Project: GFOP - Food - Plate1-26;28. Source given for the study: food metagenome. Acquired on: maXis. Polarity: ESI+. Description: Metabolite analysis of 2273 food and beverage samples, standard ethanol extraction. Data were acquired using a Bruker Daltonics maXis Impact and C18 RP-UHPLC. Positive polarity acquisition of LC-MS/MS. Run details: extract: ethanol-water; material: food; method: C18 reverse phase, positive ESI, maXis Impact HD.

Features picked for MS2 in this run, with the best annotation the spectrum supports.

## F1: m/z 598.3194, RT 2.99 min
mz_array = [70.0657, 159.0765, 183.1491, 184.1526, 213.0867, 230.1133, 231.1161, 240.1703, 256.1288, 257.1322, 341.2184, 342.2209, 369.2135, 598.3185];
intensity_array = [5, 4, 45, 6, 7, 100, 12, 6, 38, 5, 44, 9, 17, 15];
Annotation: Ion C26H44N7O9+, likely [M+H]+ of C26H43N7O9; structure open. Class: Polypeptides. Confidence 0.97.
Fragment ions: 70.0657: C4H8N+ | 159.0765: C6H11N2O3+ | 183.1491: C10H19N2O+ | 213.0867: C9H13N2O4+ | 230.1133: C9H16N3O4+ | 240.1703: C12H22N3O2+ | 256.1288: C11H18N3O4+ | 341.2184: C16H29N4O4+ | 369.2135: C17H29N4O5+ | 598.3185: C26H44N7O9+ precursor
Ranked candidates for C26H43N7O9 [M+H]+: 0.15 CCC(C)C(NC(=O)C1CCCN1C(=O)CNC(=O)C(N)C(C)O)C(=O)N1CCCC1C(=O)NC(CC(N)=O)C(=O)O (in silico) | 0.85 none of these

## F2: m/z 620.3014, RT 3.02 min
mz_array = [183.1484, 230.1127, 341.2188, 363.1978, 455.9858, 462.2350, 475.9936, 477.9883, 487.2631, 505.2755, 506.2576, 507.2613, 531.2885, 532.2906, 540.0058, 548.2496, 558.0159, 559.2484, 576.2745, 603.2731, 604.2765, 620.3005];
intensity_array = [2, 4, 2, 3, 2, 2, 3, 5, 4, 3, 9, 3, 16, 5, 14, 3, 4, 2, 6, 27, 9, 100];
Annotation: Ion C26H43N7NaO9+, likely [M+Na]+ of C26H43N7O9; structure open. This ion alone may not settle the call. Confidence 0.91.
Fragment ions: 183.1484: C10H19N2O+ | 531.2885: C24H40N6NaO6+ loss of C2H3NO3 | 559.2484: C24H36N6NaO8+ loss of C2H7NO | 603.2731: C26H40N6NaO9+ loss of NH3 | 620.3005: C26H43N7NaO9+ precursor

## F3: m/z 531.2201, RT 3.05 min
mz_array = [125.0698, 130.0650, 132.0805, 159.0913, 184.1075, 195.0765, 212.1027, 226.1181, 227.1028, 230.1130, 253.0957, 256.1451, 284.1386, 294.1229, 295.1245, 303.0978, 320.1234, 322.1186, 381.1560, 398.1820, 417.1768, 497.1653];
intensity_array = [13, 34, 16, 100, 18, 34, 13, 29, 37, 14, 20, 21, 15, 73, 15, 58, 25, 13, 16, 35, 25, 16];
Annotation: Ion C24H31N6O8+, likely [M+H]+ of C24H30N6O8; structure open. Confidence 0.95.
Fragment ions: 130.0650: C9H8N+ | 132.0805: C9H10N+ | 159.0913: C10H11N2+ | 184.1075: C8H14N3O2+ | 195.0765: C9H11N2O3+ | 212.1027: C9H14N3O3+ | 226.1181: C10H16N3O3+ | 230.1130: C9H16N3O4+ | 253.0957: C13H11N5O+• | 284.1386: C16H18N3O2+ | 294.1229: C17H16N3O2+ | 303.0978: C15H15N2O5+ | 320.1234: C15H18N3O5+ | 322.1186: C18H16N3O3+ | 381.1560: C20H21N4O4+ | 398.1820: C20H24N5O4+ | 417.1768: C20H25N4O6+
Ranked candidates for C24H30N6O8 [M+H]+: 0.22 NC(=O)CC(N)C(=O)N1CCCC1C(=O)NC(Cc1c[nH]c2ccccc12)C(=O)NC(CC(=O)O)C(=O)O (in silico) | 0.78 none of these

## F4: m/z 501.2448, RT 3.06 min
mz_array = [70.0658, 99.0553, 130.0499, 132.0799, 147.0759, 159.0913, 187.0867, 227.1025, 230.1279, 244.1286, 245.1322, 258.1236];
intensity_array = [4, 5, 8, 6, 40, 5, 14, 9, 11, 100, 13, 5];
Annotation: Composition C24H33N6O6+; not identified further. Class: Polypeptides. Confidence 0.97.
Fragment ions: 70.0658: C4H8N+ | 99.0553: C4H7N2O+ | 130.0499: C5H8NO3+ | 132.0799: C9H10N+ | 147.0759: C5H11N2O3+ | 159.0913: C10H11N2+ | 187.0867: C11H11N2O+ | 227.1025: C10H15N2O4+ | 230.1279: C13H16N3O+ | 244.1286: C10H18N3O4+ | 258.1236: C14H16N3O2+

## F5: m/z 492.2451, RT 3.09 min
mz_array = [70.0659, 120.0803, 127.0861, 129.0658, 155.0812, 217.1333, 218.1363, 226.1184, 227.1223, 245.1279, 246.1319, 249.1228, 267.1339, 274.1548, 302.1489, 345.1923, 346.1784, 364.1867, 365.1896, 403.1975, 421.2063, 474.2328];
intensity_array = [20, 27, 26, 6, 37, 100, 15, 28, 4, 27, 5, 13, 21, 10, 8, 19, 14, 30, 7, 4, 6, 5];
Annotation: Ion C23H34N5O7+, likely [M+H]+ of C23H33N5O7; structure open. Class: Polypeptides. Confidence 1.00.
Fragment ions: 70.0659: C4H8N+ | 120.0803: C8H10N+ | 127.0861: C6H11N2O+ | 129.0658: C5H9N2O2+ | 155.0812: C7H11N2O2+ | 217.1333: C13H17N2O+ | 226.1184: C10H16N3O3+ | 245.1279: C14H17N2O2+ | 249.1228: C13H17N2O3+ | 267.1339: C13H19N2O4+ | 274.1548: C15H20N3O2+ | 302.1489: C16H20N3O3+ | 345.1923: C18H25N4O3+ | 346.1784: C21H22N4O+• | 364.1867: C18H26N3O5+ | 403.1975: C20H27N4O5+ loss of C3H7NO2 | 421.2063: C20H29N4O6+ loss of C3H5NO | 474.2328: C23H32N5O6+ loss of H2O
Ranked candidates for C23H33N5O7 [M+H]+: 0.19 CC(N)C(=O)NCC(=O)N1CCCC1C(=O)NC(Cc1ccccc1)C(=O)NC(C(=O)O)C(C)O (in silico) | 0.81 none of these

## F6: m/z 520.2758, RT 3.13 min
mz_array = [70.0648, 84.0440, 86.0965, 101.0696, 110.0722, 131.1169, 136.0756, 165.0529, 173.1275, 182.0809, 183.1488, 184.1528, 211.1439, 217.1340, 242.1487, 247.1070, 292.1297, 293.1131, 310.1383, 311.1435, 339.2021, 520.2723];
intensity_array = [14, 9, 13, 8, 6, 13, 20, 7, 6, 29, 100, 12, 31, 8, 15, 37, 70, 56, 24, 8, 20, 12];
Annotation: Ion C25H38N5O7+, likely [M+H]+ of C25H37N5O7; structure open. Confidence 0.98.
Fragment ions: 70.0648: C4H8N+ | 84.0440: C4H6NO+ | 86.0965: C5H12N+ | 131.1169: C6H15N2O+ | 136.0756: C8H10NO+ | 173.1275: C8H17N2O2+ | 182.0809: C9H12NO3+ | 183.1488: C10H19N2O+ | 211.1439: C11H19N2O2+ | 217.1340: C13H17N2O+ | 242.1487: C11H20N3O3+ | 247.1070: C13H15N2O3+ | 292.1297: C14H18N3O4+ | 293.1131: C14H17N2O5+ | 310.1383: C14H20N3O5+ | 339.2021: C16H27N4O4+ | 520.2723: C25H38N5O7+ precursor
Ranked candidates for C25H37N5O7 [M+H]+: 0.07 CC(C)CC(NC(=O)C1CCCN1)C(=O)NC(CCC(N)=O)C(=O)NC(Cc1ccc(O)cc1)C(=O)O (in silico) | 0.07 CCC(C)C(NC(=O)C1CCCN1)C(=O)NC(CCC(N)=O)C(=O)NC(Cc1ccc(O)cc1)C(=O)O (in silico) | 0.86 none of these

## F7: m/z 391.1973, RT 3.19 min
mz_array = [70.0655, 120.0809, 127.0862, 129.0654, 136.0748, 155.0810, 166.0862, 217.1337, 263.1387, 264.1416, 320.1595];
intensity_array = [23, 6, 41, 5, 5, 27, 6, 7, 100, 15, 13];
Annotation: Ion C19H27N4O5+, likely [M+H]+ of C19H26N4O5; structure open. Confidence 0.98.
Fragment ions: 70.0655: C4H8N+ | 120.0809: C8H10N+ | 127.0862: C6H11N2O+ | 129.0654: C5H9N2O2+ | 136.0748: C8H10NO+ | 155.0810: C7H11N2O2+ | 166.0862: C9H12NO2+ | 217.1337: C13H17N2O+ | 263.1387: C14H19N2O3+ | 320.1595: C16H22N3O4+ loss of C3H5NO
Ranked candidates for C19H26N4O5 [M+H]+: 0.22 CC(N)C(=O)NCC(=O)N1CCCC1C(=O)NC(Cc1ccccc1)C(=O)O (in silico) | 0.78 none of these

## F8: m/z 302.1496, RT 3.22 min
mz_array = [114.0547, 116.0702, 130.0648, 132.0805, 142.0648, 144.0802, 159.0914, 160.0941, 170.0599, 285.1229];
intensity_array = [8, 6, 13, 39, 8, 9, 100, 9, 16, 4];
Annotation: Formula C16H19N3O3, ion [M+H]+. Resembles trp-pro (NC(Cc1c[nH]c2ccccc12)C(=O)N1CCCC1C(=O)O) but not peak for peak; possibly an isomer.
Fragment ions: 132.0805: C9H10N+ | 144.0802: C10H10N+ | 159.0914: C10H11N2+ | 170.0599: C11H8NO+ | 285.1229: C16H17N2O3+ loss of NH3

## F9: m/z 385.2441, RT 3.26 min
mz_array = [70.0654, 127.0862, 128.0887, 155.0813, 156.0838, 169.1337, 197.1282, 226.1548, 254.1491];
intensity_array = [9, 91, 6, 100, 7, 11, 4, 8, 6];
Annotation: Ion C18H33N4O5+, likely [M+H]+ of C18H32N4O5; structure open. Class: Polypeptides. Confidence 0.99.
Fragment ions: 70.0654: C4H8N+ | 127.0862: C6H11N2O+ | 155.0813: C7H11N2O2+ | 169.1337: C9H17N2O+ | 197.1282: C10H17N2O2+ | 226.1548: C11H20N3O2+ | 254.1491: C12H20N3O3+

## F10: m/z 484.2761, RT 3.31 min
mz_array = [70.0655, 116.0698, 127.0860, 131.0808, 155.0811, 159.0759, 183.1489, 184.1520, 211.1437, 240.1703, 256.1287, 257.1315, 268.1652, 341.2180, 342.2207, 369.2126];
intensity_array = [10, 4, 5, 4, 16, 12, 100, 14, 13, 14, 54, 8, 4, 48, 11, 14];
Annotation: Ion C22H38N5O7+, likely [M+H]+ of C22H37N5O7; structure open. Class: Polypeptides. Confidence 1.00.
Fragment ions: 70.0655: C4H8N+ | 116.0698: C5H10NO2+ | 127.0860: C6H11N2O+ | 131.0808: C5H11N2O2+ | 155.0811: C7H11N2O2+ | 159.0759: C6H11N2O3+ | 183.1489: C10H19N2O+ | 211.1437: C11H19N2O2+ | 240.1703: C12H22N3O2+ | 256.1287: C11H18N3O4+ | 268.1652: C13H22N3O3+ | 341.2180: C16H29N4O4+ | 369.2126: C17H29N4O5+

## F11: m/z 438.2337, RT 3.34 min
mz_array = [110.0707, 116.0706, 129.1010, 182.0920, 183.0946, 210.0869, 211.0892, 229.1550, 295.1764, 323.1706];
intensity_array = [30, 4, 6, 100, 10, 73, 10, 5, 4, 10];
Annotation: Ion C20H32N5O6+, likely [M+H]+ of C20H31N5O6; structure open. Class: Polypeptides. Confidence 0.94.
Fragment ions: 110.0707: C5H8N3+ | 116.0706: C5H10NO2+ | 182.0920: C8H12N3O2+ | 210.0869: C9H12N3O3+ | 229.1550: C11H21N2O3+ | 295.1764: C14H23N4O3+ | 323.1706: C15H23N4O4+
Ranked candidates for C20H31N5O6 [M+H]+: 0.05 CC(C)CC(NC(=O)C(Cc1cnc[nH]1)NC(=O)C(C)O)C(=O)N1CCCC1C(=O)O (in silico) | 0.05 CCC(C)C(NC(=O)C(Cc1cnc[nH]1)NC(=O)C(C)O)C(=O)N1CCCC1C(=O)O (in silico) | 0.90 none of these

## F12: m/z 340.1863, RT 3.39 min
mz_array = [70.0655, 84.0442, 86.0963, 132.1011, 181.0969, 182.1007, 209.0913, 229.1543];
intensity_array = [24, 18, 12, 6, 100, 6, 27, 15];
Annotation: Level 3: related to the [M+H]+ ion of PyroGlu-Pro, O=C1CCC(C(=O)N2CCCC2C(=O)O)N1, with +C6H11NO (+113.0841 Da). So [M+H]+ of C16H25N3O5. The scaffold is a hypothesis.
Fragment ions: 70.0655: C4H8N+ | 84.0442: C4H6NO+ | 86.0963: C5H12N+ | 181.0969: C9H13N2O2+ | 209.0913: C10H13N2O3+ | 229.1543: C11H21N2O3+

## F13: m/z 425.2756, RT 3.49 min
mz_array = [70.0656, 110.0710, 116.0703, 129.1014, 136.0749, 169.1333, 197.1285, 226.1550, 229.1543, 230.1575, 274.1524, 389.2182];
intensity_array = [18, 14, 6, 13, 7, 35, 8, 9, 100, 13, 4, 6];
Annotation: Ion C21H37N4O5+, likely [M+H]+ of C21H36N4O5; structure open. Class: Polypeptides. Confidence 0.93.
Fragment ions: 70.0656: C4H8N+ | 110.0710: C5H8N3+ | 116.0703: C5H10NO2+ | 129.1014: C6H13N2O+ | 136.0749: C8H10NO+ | 169.1333: C9H17N2O+ | 197.1285: C10H17N2O2+ | 226.1550: C11H20N3O2+ | 229.1543: C11H21N2O3+
Ranked candidates for C21H36N4O5 [M+H]+: 0.08 CCC(C)C(NC(=O)C1CCCN1C(=O)C(NC(=O)C1CCCN1)C(C)C)C(=O)O (in silico) | 0.04 CC(C)CC(NC(=O)C1CCCN1C(=O)C(NC(=O)C1CCCN1)C(C)C)C(=O)O (in silico) | 0.88 none of these

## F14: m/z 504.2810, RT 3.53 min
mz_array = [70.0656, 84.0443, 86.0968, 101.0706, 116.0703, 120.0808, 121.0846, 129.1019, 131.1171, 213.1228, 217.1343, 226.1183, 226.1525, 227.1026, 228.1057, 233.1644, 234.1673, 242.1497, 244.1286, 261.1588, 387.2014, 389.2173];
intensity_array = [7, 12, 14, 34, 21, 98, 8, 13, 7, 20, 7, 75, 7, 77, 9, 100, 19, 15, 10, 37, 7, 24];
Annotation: Ion C25H38N5O6+, likely [M+H]+ of C25H37N5O6; structure open. Confidence 0.96.
Fragment ions: 70.0656: C4H8N+ | 84.0443: C4H6NO+ | 86.0968: C5H12N+ | 101.0706: C4H9N2O+ | 116.0703: C5H10NO2+ | 120.0808: C8H10N+ | 129.1019: C6H13N2O+ | 131.1171: C6H15N2O+ | 213.1228: C10H17N2O3+ | 226.1183: C10H16N3O3+ | 227.1026: C10H15N2O4+ | 233.1644: C14H21N2O+ | 242.1497: C11H20N3O3+ | 244.1286: C10H18N3O4+ | 261.1588: C15H21N2O2+ | 387.2014: C20H27N4O4+ | 389.2173: C20H29N4O4+
Ranked candidates for C25H37N5O6 [M+H]+: 0.19 CC(C)CC(NC(=O)C(N)Cc1ccccc1)C(=O)NC(CCC(N)=O)C(=O)N1CCCC1C(=O)O (in silico) | 0.81 none of these

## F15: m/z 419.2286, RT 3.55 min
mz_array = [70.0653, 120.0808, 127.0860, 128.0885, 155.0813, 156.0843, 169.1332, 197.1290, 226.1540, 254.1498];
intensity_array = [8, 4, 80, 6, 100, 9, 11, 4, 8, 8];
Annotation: Ion C21H31N4O5+, likely [M+H]+ of C21H30N4O5; structure open. Confidence 0.98.
Fragment ions: 70.0653: C4H8N+ | 120.0808: C8H10N+ | 127.0860: C6H11N2O+ | 155.0813: C7H11N2O2+ | 169.1332: C9H17N2O+ | 197.1290: C10H17N2O2+ | 226.1540: C11H20N3O2+ | 254.1498: C12H20N3O3+
Ranked candidates for C21H30N4O5 [M+H]+: 0.16 CC(C)C(NC(=O)C1CCCN1C(=O)CN)C(=O)NC(Cc1ccccc1)C(=O)O (in silico) | 0.84 none of these

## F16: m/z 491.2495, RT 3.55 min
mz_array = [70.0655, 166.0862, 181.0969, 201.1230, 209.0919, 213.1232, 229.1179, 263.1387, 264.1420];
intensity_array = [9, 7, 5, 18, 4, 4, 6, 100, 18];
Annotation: Composition C24H35N4O7+; not identified further. Class: Carboxylic acids and derivatives. Confidence 1.00.
Fragment ions: 70.0655: C4H8N+ | 166.0862: C9H12NO2+ | 181.0969: C9H13N2O2+ | 201.1230: C9H17N2O3+ | 209.0919: C10H13N2O3+ | 213.1232: C10H17N2O3+ | 229.1179: C10H17N2O4+ | 263.1387: C14H19N2O3+

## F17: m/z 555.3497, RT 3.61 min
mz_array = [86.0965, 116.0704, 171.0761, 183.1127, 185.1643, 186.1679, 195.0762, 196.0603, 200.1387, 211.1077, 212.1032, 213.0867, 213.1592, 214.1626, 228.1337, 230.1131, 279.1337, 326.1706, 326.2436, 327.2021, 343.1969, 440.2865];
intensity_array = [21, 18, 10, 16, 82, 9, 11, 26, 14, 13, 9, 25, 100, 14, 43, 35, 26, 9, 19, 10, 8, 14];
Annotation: Ion C26H47N6O7+, likely [M+H]+ of C26H46N6O7; structure open. Class: Polypeptides. Confidence 0.98.
Fragment ions: 86.0965: C5H12N+ | 116.0704: C5H10NO2+ | 171.0761: C7H11N2O3+ | 183.1127: C9H15N2O2+ | 185.1643: C10H21N2O+ | 195.0762: C9H11N2O3+ | 196.0603: C9H10NO4+ | 200.1387: C9H18N3O2+ | 211.1077: C10H15N2O3+ | 212.1032: C9H14N3O3+ | 213.0867: C9H13N2O4+ | 213.1592: C11H21N2O2+ | 228.1337: C10H18N3O3+ | 230.1131: C9H16N3O4+ | 279.1337: C14H19N2O4+ | 326.1706: C15H24N3O5+ | 326.2436: C17H32N3O3+ | 327.2021: C15H27N4O4+ | 343.1969: C15H27N4O5+ | 440.2865: C21H38N5O5+

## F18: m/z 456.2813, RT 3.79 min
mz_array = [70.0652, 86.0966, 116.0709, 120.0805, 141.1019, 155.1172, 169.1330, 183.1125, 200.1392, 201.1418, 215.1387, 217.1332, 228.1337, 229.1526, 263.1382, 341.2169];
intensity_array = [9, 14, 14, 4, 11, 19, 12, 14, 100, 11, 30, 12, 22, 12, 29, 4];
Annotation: Ion C21H38N5O6+, likely [M+H]+ of C21H37N5O6; structure open. Confidence 0.95.
Fragment ions: 70.0652: C4H8N+ | 86.0966: C5H12N+ | 116.0709: C5H10NO2+ | 120.0805: C8H10N+ | 141.1019: C7H13N2O+ | 155.1172: C8H15N2O+ | 169.1330: C9H17N2O+ | 183.1125: C9H15N2O2+ | 200.1392: C9H18N3O2+ | 215.1387: C10H19N2O3+ | 217.1332: C13H17N2O+ | 228.1337: C10H18N3O3+ | 263.1382: C14H19N2O3+ | 341.2169: C16H29N4O4+
Ranked candidates for C21H37N5O6 [M+H]+: 0.05 CC(C)CC(NC(=O)C(N)CC(N)=O)C(=O)NC(CC(C)C)C(=O)N1CCCC1C(=O)O (in silico) | 0.04 CCC(C)C(NC(=O)C(N)CC(N)=O)C(=O)NC(CC(C)C)C(=O)N1CCCC1C(=O)O (in silico) | 0.03 CCC(C)C(NC(=O)C(CC(C)C)NC(=O)C(N)CC(N)=O)C(=O)N1CCCC1C(=O)O (in silico) | 0.88 none of these

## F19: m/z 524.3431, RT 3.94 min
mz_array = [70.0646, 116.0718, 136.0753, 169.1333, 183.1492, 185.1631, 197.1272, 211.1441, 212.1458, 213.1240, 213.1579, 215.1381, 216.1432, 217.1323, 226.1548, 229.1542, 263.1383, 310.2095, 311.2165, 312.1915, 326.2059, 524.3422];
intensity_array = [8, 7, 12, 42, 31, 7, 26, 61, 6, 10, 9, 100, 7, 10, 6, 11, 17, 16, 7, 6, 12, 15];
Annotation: Ion C26H46N5O6+, likely [M+H]+ of C26H45N5O6; structure open. Class: Polypeptides. Confidence 0.99.
Fragment ions: 70.0646: C4H8N+ | 136.0753: C8H10NO+ | 169.1333: C9H17N2O+ | 183.1492: C10H19N2O+ | 197.1272: C8H15N5O+• | 211.1441: C11H19N2O2+ | 213.1240: C10H17N2O3+ | 215.1381: C10H19N2O3+ | 226.1548: C11H20N3O2+ | 229.1542: C11H21N2O3+ | 263.1383: C14H19N2O3+ | 311.2165: C13H31N2O6+ | 312.1915: C15H26N3O4+ | 326.2059: C16H28N3O4+ | 524.3422: C26H46N5O6+ precursor

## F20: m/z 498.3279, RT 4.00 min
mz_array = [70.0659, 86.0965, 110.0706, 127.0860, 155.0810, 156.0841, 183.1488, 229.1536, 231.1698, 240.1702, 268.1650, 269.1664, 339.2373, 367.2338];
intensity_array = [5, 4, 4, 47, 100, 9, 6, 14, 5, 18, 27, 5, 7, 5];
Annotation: Ion C24H44N5O6+, likely [M+H]+ of C24H43N5O6; structure open. Class: Polypeptides. Confidence 0.97.
Fragment ions: 70.0659: C4H8N+ | 86.0965: C5H12N+ | 110.0706: C5H8N3+ | 127.0860: C6H11N2O+ | 155.0810: C7H11N2O2+ | 183.1488: C10H19N2O+ | 229.1536: C11H21N2O3+ | 231.1698: C11H23N2O3+ | 240.1702: C12H22N3O2+ | 268.1650: C13H22N3O3+ | 339.2373: C17H31N4O3+ | 367.2338: C18H31N4O4+

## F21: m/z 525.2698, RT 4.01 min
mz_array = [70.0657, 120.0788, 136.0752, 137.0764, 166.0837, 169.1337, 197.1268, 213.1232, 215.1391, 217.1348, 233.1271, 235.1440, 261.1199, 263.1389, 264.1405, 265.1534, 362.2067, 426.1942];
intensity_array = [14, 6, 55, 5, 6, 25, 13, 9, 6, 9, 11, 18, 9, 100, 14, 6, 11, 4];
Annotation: Composition C28H37N4O6+; not identified further. Class: Carboxylic acids and derivatives. Confidence 1.00.
Fragment ions: 70.0657: C4H8N+ | 136.0752: C8H10NO+ | 169.1337: C9H17N2O+ | 213.1232: C10H17N2O3+ | 215.1391: C10H19N2O3+ | 235.1440: C13H19N2O2+ | 261.1199: C9H17N4O5+ | 263.1389: C14H19N2O3+ | 265.1534: C14H21N2O3+ | 362.2067: C19H28N3O4+

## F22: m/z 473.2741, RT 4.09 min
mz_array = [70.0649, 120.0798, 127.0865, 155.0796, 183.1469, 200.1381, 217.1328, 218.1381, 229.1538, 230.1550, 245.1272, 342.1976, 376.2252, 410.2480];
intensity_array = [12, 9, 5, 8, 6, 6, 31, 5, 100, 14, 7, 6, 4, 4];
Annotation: Ion C25H37N4O5+, likely [M+H]+ of C25H36N4O5; structure open. Class: Polypeptides. Confidence 0.95.
Fragment ions: 70.0649: C4H8N+ | 120.0798: C8H10N+ | 127.0865: C6H11N2O+ | 200.1381: C9H18N3O2+ | 217.1328: C13H17N2O+ | 229.1538: C11H21N2O3+ | 245.1272: C14H17N2O2+
Ranked candidates for C25H36N4O5 [M+H]+: 0.19 CCC(C)C(NC(=O)C1CCCN1C(=O)C(Cc1ccccc1)NC(=O)C1CCCN1)C(=O)O (in silico) | 0.03 CC(C)CC(NC(=O)C1CCCN1C(=O)C(Cc1ccccc1)NC(=O)C1CCCN1)C(=O)O (in silico) | 0.78 none of these

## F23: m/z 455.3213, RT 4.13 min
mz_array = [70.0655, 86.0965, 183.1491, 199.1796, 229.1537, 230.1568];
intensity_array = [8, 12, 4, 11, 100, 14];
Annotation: Composition C23H43N4O5+; not identified further. Class: Polypeptides. Confidence 1.00.
Fragment ions: 70.0655: C4H8N+ | 86.0965: C5H12N+ | 183.1491: C10H19N2O+ | 199.1796: C11H23N2O+ | 229.1537: C11H21N2O3+

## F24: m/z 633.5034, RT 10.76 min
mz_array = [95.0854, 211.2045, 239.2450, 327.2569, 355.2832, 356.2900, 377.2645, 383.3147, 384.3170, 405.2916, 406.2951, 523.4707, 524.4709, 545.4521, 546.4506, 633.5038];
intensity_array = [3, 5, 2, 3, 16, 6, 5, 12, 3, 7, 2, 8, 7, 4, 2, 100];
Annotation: Ion C37H70NaO6+, likely [M+Na]+ of C37H70O6; structure open. Confidence 0.99.
Fragment ions: 95.0854: C7H11+ | 211.2045: C14H27O+ | 355.2832: C21H39O4+ | 377.2645: C21H38NaO4+ | 383.3147: C23H43O4+ | 545.4521: C33H62NaO4+ loss of C4H8O2 | 633.5038: C37H70NaO6+ precursor

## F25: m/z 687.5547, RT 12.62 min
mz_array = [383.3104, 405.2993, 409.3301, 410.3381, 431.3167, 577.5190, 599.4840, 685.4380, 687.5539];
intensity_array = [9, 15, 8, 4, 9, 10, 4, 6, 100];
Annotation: Ion C41H76NaO6+, likely [M+Na]+ of C41H76O6; structure open. Confidence 0.96.
Fragment ions: 405.2993: C25H41O4+ | 409.3301: C25H45O4+ | 577.5190: C37H69O4+ | 687.5539: C41H76NaO6+ precursor
